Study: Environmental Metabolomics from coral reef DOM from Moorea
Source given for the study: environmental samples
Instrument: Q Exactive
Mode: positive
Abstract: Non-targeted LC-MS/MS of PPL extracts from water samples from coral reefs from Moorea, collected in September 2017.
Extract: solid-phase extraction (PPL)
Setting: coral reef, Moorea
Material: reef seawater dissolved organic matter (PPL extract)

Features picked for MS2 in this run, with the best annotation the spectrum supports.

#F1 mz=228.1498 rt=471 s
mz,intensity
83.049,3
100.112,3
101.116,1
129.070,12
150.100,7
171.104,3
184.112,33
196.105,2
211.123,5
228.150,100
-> Best ion formula, uncertain: C14H18N3+. (p = 0.85).
Peaks:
m/z 100.112 C6H14N+ (loss of C8H4N2)
m/z 129.070 C10H9+ (loss of C4H9N3)
m/z 184.112 C13H14N+ (loss of CH4N2)
m/z 211.123 C14H15N2+ (loss of NH3)
m/z 228.150 precursor

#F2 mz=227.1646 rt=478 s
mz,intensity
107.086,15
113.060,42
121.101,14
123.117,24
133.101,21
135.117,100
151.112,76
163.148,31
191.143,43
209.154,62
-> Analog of Loliolide (CC1(C)CC(O)CC2(C)OC(=O)C=C12); mass difference +30.0470, +C2H6. (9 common, 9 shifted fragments) Ion C13H23O3+, neutral C13H22O3. The scaffold is a hypothesis.
Peaks:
m/z 107.086 C8H11+ (loss of C5H12O3)
m/z 113.060 C6H9O2+ (loss of C7H14O)
m/z 121.101 C9H13+ (loss of C4H10O3)
m/z 123.117 C9H15+ (loss of C4H8O3)
m/z 133.101 C10H13+ (loss of C3H10O3)
m/z 135.117 C10H15+ (loss of C3H8O3)
m/z 151.112 C10H15O+ (loss of C3H8O2)
m/z 163.148 C12H19+ (loss of CH2O2 + H2O)
m/z 191.143 C13H19O+ (loss of 2 H2O)
m/z 209.154 C13H21O2+ (loss of H2O)

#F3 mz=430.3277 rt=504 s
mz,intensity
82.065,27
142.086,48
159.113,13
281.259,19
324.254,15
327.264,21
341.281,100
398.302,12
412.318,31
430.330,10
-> Ion C22H44N3O5+, likely [M+H]+ of C22H43N3O5; structure open. (p = 0.97).
Peaks:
m/z 82.065 C5H8N+
m/z 142.086 C7H12NO2+
m/z 159.113 C7H15N2O2+
m/z 281.259 C17H33N2O+ (loss of C5H11NO4)
m/z 324.254 C19H34NO3+ (loss of C3H10N2O2)
m/z 327.264 C18H35N2O3+ (loss of C4H9NO2)
m/z 341.281 C19H37N2O3+ (loss of C3H7NO2)
m/z 398.302 C21H40N3O4+ (loss of CH4O)
m/z 412.318 C22H42N3O4+ (loss of H2O)
m/z 430.330 precursor

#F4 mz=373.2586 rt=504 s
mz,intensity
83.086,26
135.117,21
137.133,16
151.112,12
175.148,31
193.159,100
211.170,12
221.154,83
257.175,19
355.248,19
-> Ion C20H37O6+, likely [M+H]+ of C20H36O6; structure open. (p = 0.87).
Peaks:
m/z 83.086 C6H11+
m/z 135.117 C10H15+
m/z 137.133 C10H17+
m/z 151.112 C10H15O+
m/z 175.148 C13H19+ (loss of C7H18O6)
m/z 193.159 C13H21O+ (loss of C7H16O5)
m/z 211.170 C13H23O2+ (loss of C7H14O4)
m/z 257.175 C14H25O4+ (loss of C6H12O2)
m/z 355.248 C20H35O5+ (loss of H2O)

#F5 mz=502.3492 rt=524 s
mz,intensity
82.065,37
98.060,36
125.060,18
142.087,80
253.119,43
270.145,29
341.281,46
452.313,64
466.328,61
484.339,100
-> Ion C25H48N3O7+, likely [M+H]+ of C25H47N3O7; structure open. Likely class: Carboxylic acids and derivatives. (p = 0.91).
Peaks:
m/z 82.065 C5H8N+
m/z 98.060 C5H8NO+
m/z 125.060 C7H9O2+
m/z 142.087 C7H12NO2+
m/z 253.119 C12H17N2O4+
m/z 270.145 C12H20N3O4+
m/z 341.281 C19H37N2O3+ (loss of C6H11NO4)
m/z 452.313 C24H42N3O5+ (loss of CH6O2)
m/z 466.328 C25H44N3O5+ (loss of 2 H2O)
m/z 484.339 C25H46N3O6+ (loss of H2O)

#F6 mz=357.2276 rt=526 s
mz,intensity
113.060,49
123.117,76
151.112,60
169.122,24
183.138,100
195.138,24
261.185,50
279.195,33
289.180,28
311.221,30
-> Ion C19H33O6+, likely [M+H]+ of C19H32O6; structure open. (p = 0.90).
Peaks:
m/z 113.060 C6H9O2+
m/z 123.117 C9H15+
m/z 151.112 C10H15O+
m/z 169.122 C10H17O2+ (loss of C9H16O4)
m/z 183.138 C11H19O2+ (loss of C8H14O4)
m/z 195.138 C12H19O2+ (loss of C7H14O4)
m/z 261.185 C17H25O2+ (loss of C2H8O4)
m/z 279.195 C17H27O3+ (loss of C2H6O3)
m/z 289.180 C18H25O3+ (loss of CH8O3)
m/z 311.221 C18H31O4+ (loss of CH2O2)

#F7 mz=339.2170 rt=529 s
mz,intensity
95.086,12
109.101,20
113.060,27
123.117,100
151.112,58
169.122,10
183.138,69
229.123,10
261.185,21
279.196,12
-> The ion is C19H31O5+. (p = 0.99).
Peaks:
m/z 95.086 C7H11+
m/z 109.101 C8H13+
m/z 113.060 C6H9O2+
m/z 123.117 C9H15+
m/z 151.112 C10H15O+ (loss of C9H16O4)
m/z 169.122 C10H17O2+ (loss of C9H14O3)
m/z 183.138 C11H19O2+ (loss of C8H12O3)
m/z 261.185 C17H25O2+ (loss of C2H6O3)
m/z 279.196 C17H27O3+ (loss of C2H4O2)

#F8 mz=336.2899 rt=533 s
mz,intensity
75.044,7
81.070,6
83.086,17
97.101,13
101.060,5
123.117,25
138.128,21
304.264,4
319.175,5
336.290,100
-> The ion is C21H38NO2+. (p = 0.99).
Peaks:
m/z 75.044 C3H7O2+
m/z 81.070 C6H9+
m/z 83.086 C6H11+
m/z 97.101 C7H13+
m/z 101.060 C5H9O2+
m/z 123.117 C9H15+
m/z 138.128 C9H16N+ (loss of C12H22O2)
m/z 304.264 C20H34NO+ (loss of CH4O)
m/z 336.290 precursor
